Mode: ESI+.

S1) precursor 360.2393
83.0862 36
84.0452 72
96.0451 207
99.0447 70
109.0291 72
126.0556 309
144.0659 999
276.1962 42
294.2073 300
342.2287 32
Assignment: Ion formula C18H34NO6+; adduct and structure open. Observed at 848 s.
Peaks: 294.2073 = C17H28NO3+ (loss of CH6O3); 276.1962 = C17H26NO2+ (loss of CH8O4); 144.0659 = C6H10NO3+; 126.0556 = C6H8NO2+; 109.0291 = C6H5O2+; 99.0447 = C5H7O2+; 96.0451 = C5H6NO+; 84.0452 = C4H6NO+

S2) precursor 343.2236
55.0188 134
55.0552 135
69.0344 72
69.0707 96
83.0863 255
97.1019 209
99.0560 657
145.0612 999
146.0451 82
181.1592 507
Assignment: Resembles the [M+H]+ spectrum of 3-hydroxylauroyl asparagine (CCCCCCCCCC(O)CC(=O)NC(CC(N)=O)C(=O)O, m/z 331.2227); the precursor differs by +C. (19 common, 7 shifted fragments) Ion C17H31N2O5+, neutral C17H30N2O5. The link is tentative. Observed at 853 s.
Peaks: 181.1592 = C12H21O+; 145.0612 = C5H9N2O3+; 99.0560 = C4H7N2O+; 97.1019 = C7H13+; 83.0863 = C6H11+; 69.0707 = C5H9+; 55.0552 = C4H7+; 55.0188 = C3H3O+

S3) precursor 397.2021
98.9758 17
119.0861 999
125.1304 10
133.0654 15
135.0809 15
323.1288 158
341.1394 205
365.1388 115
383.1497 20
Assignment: Ion formula C24H29O5+; adduct and structure open. Observed at 822 s.
Peaks: 341.1394 = C20H21O5+ (loss of C4H8); 323.1288 = C20H19O4+ (loss of C4H10O); 119.0861 = C9H11+

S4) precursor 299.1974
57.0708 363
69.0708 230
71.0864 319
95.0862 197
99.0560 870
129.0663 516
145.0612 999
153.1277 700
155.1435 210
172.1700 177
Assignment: Ion formula C15H27N2O4+; adduct and structure open. Class: Carboxylic acids and derivatives. Observed at 776 s.
Peaks: 172.1700 = C10H22NO+; 155.1435 = C10H19O+; 153.1277 = C10H17O+; 145.0612 = C5H9N2O3+; 129.0663 = C5H9N2O2+; 99.0560 = C4H7N2O+; 95.0862 = C7H11+; 71.0864 = C5H11+; 69.0708 = C5H9+; 57.0708 = C4H9+

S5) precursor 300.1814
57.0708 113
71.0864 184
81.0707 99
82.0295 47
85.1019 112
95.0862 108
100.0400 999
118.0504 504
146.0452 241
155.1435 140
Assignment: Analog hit: C10-homoserine lactone | CCCCCCCCCC(=O)NC1CCOC1=O | [M+H]+ | delta +43.9898 | +CO2. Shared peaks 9, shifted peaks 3. So [M+H]+ of C15H25NO5. The link is tentative. Observed at 773 s.
Peaks: 155.1435 = C10H19O+; 146.0452 = C5H8NO4+; 118.0504 = C4H8NO3+; 100.0400 = C4H6NO2+; 95.0862 = C7H11+; 85.1019 = C6H13+; 81.0707 = C6H9+; 71.0864 = C5H11+; 57.0708 = C4H9+

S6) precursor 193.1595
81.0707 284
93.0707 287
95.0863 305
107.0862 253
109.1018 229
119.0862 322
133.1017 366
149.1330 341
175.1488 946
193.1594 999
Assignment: Ion formula C13H21O+; adduct and structure open. Observed at 868 s.
Peaks: 193.1594 = C13H21O+ (precursor); 175.1488 = C13H19+ (loss of H2O); 149.1330 = C11H17+ (loss of C2H4O); 133.1017 = C10H13+ (loss of C3H8O); 119.0862 = C9H11+ (loss of C4H10O); 109.1018 = C8H13+ (loss of C5H8O); 107.0862 = C8H11+ (loss of C5H10O); 95.0863 = C7H11+ (loss of C6H10O); 93.0707 = C7H9+; 81.0707 = C6H9+

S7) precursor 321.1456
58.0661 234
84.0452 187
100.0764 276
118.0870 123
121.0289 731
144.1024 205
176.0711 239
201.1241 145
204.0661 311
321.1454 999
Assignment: Ion formula C16H21N2O5+; adduct and structure open. Observed at 707 s.
Peaks: 321.1454 = C16H21N2O5+ (precursor); 204.0661 = C11H10NO3+; 201.1241 = C9H17N2O3+; 176.0711 = C10H10NO2+; 144.1024 = C7H14NO2+; 121.0289 = C7H5O2+; 118.0870 = C5H12NO2+; 100.0764 = C5H10NO+; 84.0452 = C4H6NO+; 58.0661 = C3H8N+
Candidates for C16H20N2O5 [M+H]+, with the chance of each: CC1OC(c2ccccc2O)=NC1C(=O)NCCCCC(=O)O (in silico) 13%; none of these 87%

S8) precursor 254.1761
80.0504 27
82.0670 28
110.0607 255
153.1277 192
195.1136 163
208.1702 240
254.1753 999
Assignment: Ion formula C14H24NO3+; adduct and structure open. Observed at 779 s.
Peaks: 254.1753 = C14H24NO3+ (precursor); 208.1702 = C13H22NO+ (loss of CH2O2); 153.1277 = C10H17O+; 110.0607 = C6H8NO+; 80.0504 = C5H6N+
Candidates for C14H23NO3 [M+H]+, with the chance of each: Myxofacycline B, CCCCCCCc1cc(CCCC(=O)O)no1 14%; none of these 86%

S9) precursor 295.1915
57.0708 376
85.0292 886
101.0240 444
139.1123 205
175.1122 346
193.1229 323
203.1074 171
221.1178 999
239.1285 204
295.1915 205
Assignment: Likely formula C17H26O4 ([M+H]+, ion C17H27O4+). Observed at 790 s.
Peaks: 295.1915 = C17H27O4+ (precursor); 239.1285 = C13H19O4+ (loss of C4H8); 221.1178 = C13H17O3+ (loss of C4H10O); 193.1229 = C12H17O2+; 175.1122 = C12H15O+; 139.1123 = C9H15O+; 101.0240 = C4H5O3+; 85.0292 = C4H5O2+; 57.0708 = C4H9+

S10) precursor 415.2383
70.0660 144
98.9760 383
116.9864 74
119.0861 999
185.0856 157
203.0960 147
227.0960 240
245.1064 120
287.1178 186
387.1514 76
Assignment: No annotation. Observed at 776 s.

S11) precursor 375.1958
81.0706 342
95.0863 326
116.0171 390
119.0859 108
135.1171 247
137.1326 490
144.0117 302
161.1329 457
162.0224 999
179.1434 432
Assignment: Ion formula probably C17H31N2O5S+. Observed at 774 s.
Peaks: 179.1434 = C12H19O+; 162.0224 = C5H8NO3S+; 161.1329 = C12H17+; 144.0117 = C5H6NO2S+; 137.1326 = C10H17+; 135.1171 = C10H15+; 119.0859 = C9H11+; 116.0171 = C4H6NOS+; 95.0863 = C7H11+; 81.0706 = C6H9+

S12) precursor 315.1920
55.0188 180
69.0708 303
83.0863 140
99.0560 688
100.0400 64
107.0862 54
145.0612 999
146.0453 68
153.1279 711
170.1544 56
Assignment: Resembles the [M+H]+ spectrum of 3-hydroxydecanoyl asparagine (CCCCCCCC(O)CC(=O)NC(CC(N)=O)C(=O)O, m/z 303.1914); the precursor differs by +C. 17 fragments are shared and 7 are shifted. Likely C15H26N2O5, observed as [M+H]+. The link is tentative. Observed at 759 s.
Peaks: 170.1544 = C10H20NO+; 153.1279 = C10H17O+; 145.0612 = C5H9N2O3+; 107.0862 = C8H11+; 100.0400 = C4H6NO2+; 99.0560 = C4H7N2O+; 83.0863 = C6H11+; 69.0708 = C5H9+

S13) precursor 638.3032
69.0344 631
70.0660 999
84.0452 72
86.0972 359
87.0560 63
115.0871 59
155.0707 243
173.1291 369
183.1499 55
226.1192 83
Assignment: Ion formula C28H48NO15+; adduct and structure open. This ion alone may not settle the call. Observed at 747 s.
Peaks: 155.0707 = C8H11O3+; 69.0344 = C4H5O+

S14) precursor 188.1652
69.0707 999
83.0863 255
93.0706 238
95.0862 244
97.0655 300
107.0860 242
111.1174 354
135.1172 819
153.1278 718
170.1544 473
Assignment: Ion formula C10H22NO2+; adduct and structure open. Observed at 715 s.
Peaks: 170.1544 = C10H20NO+ (loss of H2O); 153.1278 = C10H17O+ (loss of H2O + NH3); 135.1172 = C10H15+ (loss of 2 H2O + NH3); 111.1174 = C8H15+ (loss of C2H7NO2); 107.0860 = C8H11+ (loss of C2H11NO2); 97.0655 = C6H9O+ (loss of C4H13NO); 95.0862 = C7H11+ (loss of C3H11NO2); 93.0706 = C7H9+ (loss of C3H13NO2); 83.0863 = C6H11+; 69.0707 = C5H9+

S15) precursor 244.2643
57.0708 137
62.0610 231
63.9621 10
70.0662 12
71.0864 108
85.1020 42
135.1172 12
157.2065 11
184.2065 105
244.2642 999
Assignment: Likely formula C15H33NO ([M+H]+, ion C15H34NO+). Observed at 828 s.
Peaks: 244.2642 = C15H34NO+ (precursor); 184.2065 = C12H26N+ (loss of C3H8O); 85.1020 = C6H13+; 71.0864 = C5H11+; 70.0662 = C4H8N+; 62.0610 = C2H8NO+; 57.0708 = C4H9+
Candidates for C15H33NO [M+H]+, with the chance of each: 2-(tridecan-2-ylamino)ethanol, CCCCCCCCCCCC(C)NCCO 15%; none of these 85%

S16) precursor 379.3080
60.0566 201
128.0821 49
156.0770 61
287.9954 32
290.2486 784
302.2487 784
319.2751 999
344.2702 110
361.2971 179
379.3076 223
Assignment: Ion formula C21H39N4O2+; adduct and structure open. Observed at 831 s.
Peaks: 379.3076 = C21H39N4O2+ (precursor); 361.2971 = C21H37N4O+ (loss of H2O); 344.2702 = C21H34N3O+ (loss of H2O + NH3); 319.2751 = C20H35N2O+ (loss of CH4N2O); 302.2487 = C20H32NO+ (loss of CH7N3O); 290.2486 = C19H32NO+ (loss of C2H7N3O); 156.0770 = C6H10N3O2+; 128.0821 = C5H10N3O+

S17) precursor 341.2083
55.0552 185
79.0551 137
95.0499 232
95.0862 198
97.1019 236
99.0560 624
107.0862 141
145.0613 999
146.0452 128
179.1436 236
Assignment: Likely formula C17H28N2O5 ([M+H]+, ion C17H29N2O5+). Observed at 816 s.
Peaks: 179.1436 = C12H19O+; 146.0452 = C5H8NO4+; 145.0613 = C5H9N2O3+; 107.0862 = C8H11+; 99.0560 = C4H7N2O+; 97.1019 = C7H13+; 95.0862 = C7H11+; 95.0499 = C6H7O+; 79.0551 = C6H7+; 55.0552 = C4H7+

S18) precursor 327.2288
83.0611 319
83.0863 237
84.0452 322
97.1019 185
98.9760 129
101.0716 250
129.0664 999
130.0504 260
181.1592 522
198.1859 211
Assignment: Ion formula C17H31N2O4+; adduct and structure open. Class: Carboxylic acids and derivatives. Observed at 865 s.
Peaks: 198.1859 = C12H24NO+; 181.1592 = C12H21O+; 130.0504 = C5H8NO3+; 129.0664 = C5H9N2O2+; 101.0716 = C4H9N2O+; 97.1019 = C7H13+; 84.0452 = C4H6NO+; 83.0863 = C6H11+; 83.0611 = C4H7N2+

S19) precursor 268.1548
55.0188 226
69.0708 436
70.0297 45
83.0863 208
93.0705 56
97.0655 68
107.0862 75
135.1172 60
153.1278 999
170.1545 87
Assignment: Ion formula C14H22NO4+; adduct and structure open. Class: Carboxylic acids and derivatives. Observed at 761 s.
Peaks: 170.1545 = C10H20NO+ (loss of C4H2O3); 153.1278 = C10H17O+; 135.1172 = C10H15+; 107.0862 = C8H11+; 97.0655 = C6H9O+; 93.0705 = C7H9+; 83.0863 = C6H11+; 70.0297 = C3H4NO+; 69.0708 = C5H9+; 55.0188 = C3H3O+

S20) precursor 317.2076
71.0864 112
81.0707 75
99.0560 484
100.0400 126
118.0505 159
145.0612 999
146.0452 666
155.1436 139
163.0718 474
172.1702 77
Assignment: Likely formula C15H28N2O5 ([M+H]+, ion C15H29N2O5+). Class: Carboxylic acids and derivatives. Observed at 767 s.
Peaks: 172.1702 = C10H22NO+; 163.0718 = C5H11N2O4+; 155.1436 = C10H19O+; 146.0452 = C5H8NO4+; 145.0612 = C5H9N2O3+; 118.0505 = C4H8NO3+; 100.0400 = C4H6NO2+; 99.0560 = C4H7N2O+; 81.0707 = C6H9+; 71.0864 = C5H11+
Candidates for C15H28N2O5 [M+H]+, with the chance of each: CCCCCCCCCC(=O)NC(CC(O)C(N)=O)C(=O)O (in silico) 15%; none of these 85%

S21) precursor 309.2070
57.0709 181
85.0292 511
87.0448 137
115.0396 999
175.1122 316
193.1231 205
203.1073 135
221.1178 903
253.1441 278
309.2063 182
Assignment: Ion formula C18H29O4+; adduct and structure open. Observed at 826 s.
Peaks: 309.2063 = C18H29O4+ (precursor); 253.1441 = C14H21O4+ (loss of C4H8); 221.1178 = C13H17O3+ (loss of C5H12O); 193.1231 = C12H17O2+; 175.1122 = C12H15O+; 115.0396 = C5H7O3+; 87.0448 = C4H7O2+; 85.0292 = C4H5O2+; 57.0709 = C4H9+

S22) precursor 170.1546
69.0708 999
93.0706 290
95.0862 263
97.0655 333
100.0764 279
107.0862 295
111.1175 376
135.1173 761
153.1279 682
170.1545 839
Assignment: Ion formula C10H20NO+; adduct and structure open. Observed at 715 s.
Peaks: 170.1545 = C10H20NO+ (precursor); 153.1279 = C10H17O+ (loss of NH3); 135.1173 = C10H15+ (loss of H2O + NH3); 111.1175 = C8H15+ (loss of C2H5NO); 107.0862 = C8H11+ (loss of C2H9NO); 100.0764 = C5H10NO+ (loss of C5H10); 97.0655 = C6H9O+ (loss of C4H11N); 95.0862 = C7H11+ (loss of C3H9NO); 93.0706 = C7H9+ (loss of C3H11NO); 69.0708 = C5H9+

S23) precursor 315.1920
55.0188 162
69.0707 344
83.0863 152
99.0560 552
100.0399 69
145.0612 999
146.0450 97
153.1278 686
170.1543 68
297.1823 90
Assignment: Best formula C15H26N2O5 as [M+H]+; not identified further. Observed at 738 s.
Peaks: 297.1823 = C15H25N2O4+ (loss of H2O); 170.1543 = C10H20NO+; 153.1278 = C10H17O+; 146.0450 = C5H8NO4+; 145.0612 = C5H9N2O3+; 100.0399 = C4H6NO2+; 99.0560 = C4H7N2O+; 83.0863 = C6H11+; 69.0707 = C5H9+; 55.0188 = C3H3O+

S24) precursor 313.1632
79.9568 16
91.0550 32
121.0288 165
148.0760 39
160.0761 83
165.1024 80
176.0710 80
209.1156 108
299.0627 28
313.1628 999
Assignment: No annotation. Observed at 707 s.

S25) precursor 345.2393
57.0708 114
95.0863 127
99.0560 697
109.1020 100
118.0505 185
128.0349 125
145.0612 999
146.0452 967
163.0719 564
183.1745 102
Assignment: Likely formula C17H32N2O5 ([M+H]+, ion C17H33N2O5+). Class: Carboxylic acids and derivatives. Observed at 870 s.
Peaks: 183.1745 = C12H23O+; 163.0719 = C5H11N2O4+; 146.0452 = C5H8NO4+; 145.0612 = C5H9N2O3+; 128.0349 = C5H6NO3+; 118.0505 = C4H8NO3+; 109.1020 = C8H13+; 99.0560 = C4H7N2O+; 95.0863 = C7H11+; 57.0708 = C4H9+
Candidates for C17H32N2O5 [M+H]+, with the chance of each: CCCCCCCCCCCC(=O)NC(CC(O)C(N)=O)C(=O)O (in silico) 19%; 2-(2-dodecanoylhydrazinyl)pentanedioic acid, CCCCCCCCCCCC(=O)NNC(CCC(=O)O)C(=O)O 3%; CCCCCCCCCCCC(=O)NC(C(=O)O)C(O)CC(N)=O (in silico) 3%; none of these 75%

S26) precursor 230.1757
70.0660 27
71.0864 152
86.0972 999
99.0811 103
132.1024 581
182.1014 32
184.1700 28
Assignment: Likely formula C12H23NO3 ([M+H]+, ion C12H24NO3+). Class: Carboxylic acids and derivatives. Observed at 727 s.
Peaks: 132.1024 = C6H14NO2+ (loss of C6H10O); 99.0811 = C6H11O+; 86.0972 = C5H12N+; 71.0864 = C5H11+

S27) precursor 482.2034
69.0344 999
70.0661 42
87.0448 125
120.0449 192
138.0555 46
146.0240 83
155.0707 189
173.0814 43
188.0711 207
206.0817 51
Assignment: Ion formula C23H32NO10+; adduct and structure open. Observed at 730 s.
Peaks: 206.0817 = C11H12NO3+; 188.0711 = C11H10NO2+; 173.0814 = C8H13O4+; 155.0707 = C8H11O3+; 138.0555 = C7H8NO2+; 120.0449 = C7H6NO+; 87.0448 = C4H7O2+; 70.0661 = C4H8N+; 69.0344 = C4H5O+

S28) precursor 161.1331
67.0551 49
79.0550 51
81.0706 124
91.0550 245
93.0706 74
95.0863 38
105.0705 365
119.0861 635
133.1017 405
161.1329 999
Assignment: Ion formula C12H17+; adduct and structure open. Observed at 837 s.
Peaks: 161.1329 = C12H17+ (precursor); 133.1017 = C10H13+ (loss of C2H4); 119.0861 = C9H11+ (loss of C3H6); 105.0705 = C8H9+ (loss of C4H8); 95.0863 = C7H11+ (loss of C5H6); 93.0706 = C7H9+ (loss of C5H8); 91.0550 = C7H7+ (loss of C5H10); 81.0706 = C6H9+ (loss of C6H8); 79.0550 = C6H7+ (loss of C6H10); 67.0551 = C5H7+ (loss of C7H10)

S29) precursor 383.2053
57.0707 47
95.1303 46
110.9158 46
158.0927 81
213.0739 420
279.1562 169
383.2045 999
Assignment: Unknown. Observed at 853 s.

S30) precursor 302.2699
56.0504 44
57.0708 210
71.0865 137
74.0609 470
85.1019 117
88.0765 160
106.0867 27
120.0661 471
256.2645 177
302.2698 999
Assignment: Likely formula C17H35NO3 ([M+H]+, ion C17H36NO3+). Class: Carboxylic acids and derivatives. Observed at 875 s.
Peaks: 302.2698 = C17H36NO3+ (precursor); 256.2645 = C16H34NO+ (loss of CH2O2); 120.0661 = C4H10NO3+; 106.0867 = C4H12NO2+; 88.0765 = C4H10NO+; 85.1019 = C6H13+; 74.0609 = C3H8NO+; 71.0865 = C5H11+; 57.0708 = C4H9+; 56.0504 = C3H6N+

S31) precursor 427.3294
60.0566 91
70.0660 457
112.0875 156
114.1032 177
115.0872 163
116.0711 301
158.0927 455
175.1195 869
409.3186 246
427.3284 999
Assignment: Likely formula C22H42N4O4 ([M+H]+, ion C22H43N4O4+). Class: Carboxylic acids and derivatives. Observed at 847 s.
Peaks: 427.3284 = C22H43N4O4+ (precursor); 409.3186 = C22H41N4O3+ (loss of H2O); 175.1195 = C6H15N4O2+; 158.0927 = C6H12N3O2+; 116.0711 = C5H10NO2+; 115.0872 = C5H11N2O+; 114.1032 = C5H12N3+; 112.0875 = C5H10N3+; 70.0660 = C4H8N+

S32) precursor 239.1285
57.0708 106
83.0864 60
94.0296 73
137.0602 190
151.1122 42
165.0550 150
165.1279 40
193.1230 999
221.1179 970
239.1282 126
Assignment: Likely formula C13H18O4 ([M+H]+, ion C13H19O4+). Observed at 843 s.
Peaks: 239.1282 = C13H19O4+ (precursor); 221.1179 = C13H17O3+ (loss of H2O); 193.1230 = C12H17O2+ (loss of CH2O2); 165.0550 = C9H9O3+ (loss of C4H10O); 151.1122 = C10H15O+ (loss of C3H4O3); 137.0602 = C8H9O2+; 83.0864 = C6H11+; 57.0708 = C4H9+

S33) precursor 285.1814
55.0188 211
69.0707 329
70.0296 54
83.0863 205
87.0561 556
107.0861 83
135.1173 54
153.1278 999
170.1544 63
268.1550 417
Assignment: Likely formula C14H24N2O4 ([M+H]+, ion C14H25N2O4+). Observed at 752 s.
Peaks: 268.1550 = C14H22NO4+ (loss of NH3); 170.1544 = C10H20NO+; 153.1278 = C10H17O+; 135.1173 = C10H15+; 107.0861 = C8H11+; 87.0561 = C3H7N2O+; 83.0863 = C6H11+; 70.0296 = C3H4NO+; 69.0707 = C5H9+; 55.0188 = C3H3O+

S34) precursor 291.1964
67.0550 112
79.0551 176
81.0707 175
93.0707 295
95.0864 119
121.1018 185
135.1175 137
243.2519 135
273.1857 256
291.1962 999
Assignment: Ion formula C18H27O3+; adduct and structure open. Observed at 819 s.
Peaks: 291.1962 = C18H27O3+ (precursor); 273.1857 = C18H25O2+ (loss of H2O); 135.1175 = C10H15+; 121.1018 = C9H13+; 95.0864 = C7H11+; 93.0707 = C7H9+; 81.0707 = C6H9+; 79.0551 = C6H7+; 67.0550 = C5H7+

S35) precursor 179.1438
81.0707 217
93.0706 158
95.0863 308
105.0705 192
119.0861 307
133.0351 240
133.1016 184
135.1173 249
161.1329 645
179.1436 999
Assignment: Ion formula C12H19O+; adduct and structure open. Observed at 834 s.
Peaks: 179.1436 = C12H19O+ (precursor); 161.1329 = C12H17+ (loss of H2O); 135.1173 = C10H15+ (loss of C2H4O); 133.1016 = C10H13+ (loss of C2H6O); 119.0861 = C9H11+ (loss of C3H8O); 105.0705 = C8H9+ (loss of C4H10O); 95.0863 = C7H11+ (loss of C5H8O); 93.0706 = C7H9+ (loss of C5H10O); 81.0707 = C6H9+ (loss of C6H10O)

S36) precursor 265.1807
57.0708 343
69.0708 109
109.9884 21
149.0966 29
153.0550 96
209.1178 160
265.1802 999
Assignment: Likely formula C16H24O3 ([M+H]+, ion C16H25O3+). Observed at 841 s.
Peaks: 265.1802 = C16H25O3+ (precursor); 209.1178 = C12H17O3+ (loss of C4H8); 153.0550 = C8H9O3+; 149.0966 = C10H13O+; 69.0708 = C5H9+; 57.0708 = C4H9+

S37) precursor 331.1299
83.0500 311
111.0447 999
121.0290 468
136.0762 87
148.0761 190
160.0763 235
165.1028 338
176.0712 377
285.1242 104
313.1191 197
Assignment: Likely formula C17H18N2O5 ([M+H]+, ion C17H19N2O5+). Observed at 701 s.
Peaks: 313.1191 = C17H17N2O4+ (loss of H2O); 285.1242 = C16H17N2O3+ (loss of CH2O2); 176.0712 = C10H10NO2+; 165.1028 = C9H13N2O+; 160.0763 = C10H10NO+; 148.0761 = C9H10NO+; 136.0762 = C8H10NO+; 121.0290 = C7H5O2+; 111.0447 = C6H7O2+; 83.0500 = C5H7O+

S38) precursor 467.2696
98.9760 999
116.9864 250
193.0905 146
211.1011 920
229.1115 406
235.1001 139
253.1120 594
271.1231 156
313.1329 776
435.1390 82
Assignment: Not annotated. Observed at 837 s.

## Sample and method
Source: Pseudomonas fluorescens
MS platform: Q Exactive
Study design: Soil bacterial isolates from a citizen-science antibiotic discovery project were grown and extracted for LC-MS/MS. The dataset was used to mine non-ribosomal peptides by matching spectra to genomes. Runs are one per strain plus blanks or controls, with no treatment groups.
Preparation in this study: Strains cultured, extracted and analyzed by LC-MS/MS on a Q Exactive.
Run details: strain: FW300-N2E3
Title: Tiny Earth JGI strains Batch 1
Tags: Tiny Earth, JGI, Antibiotic Discovery
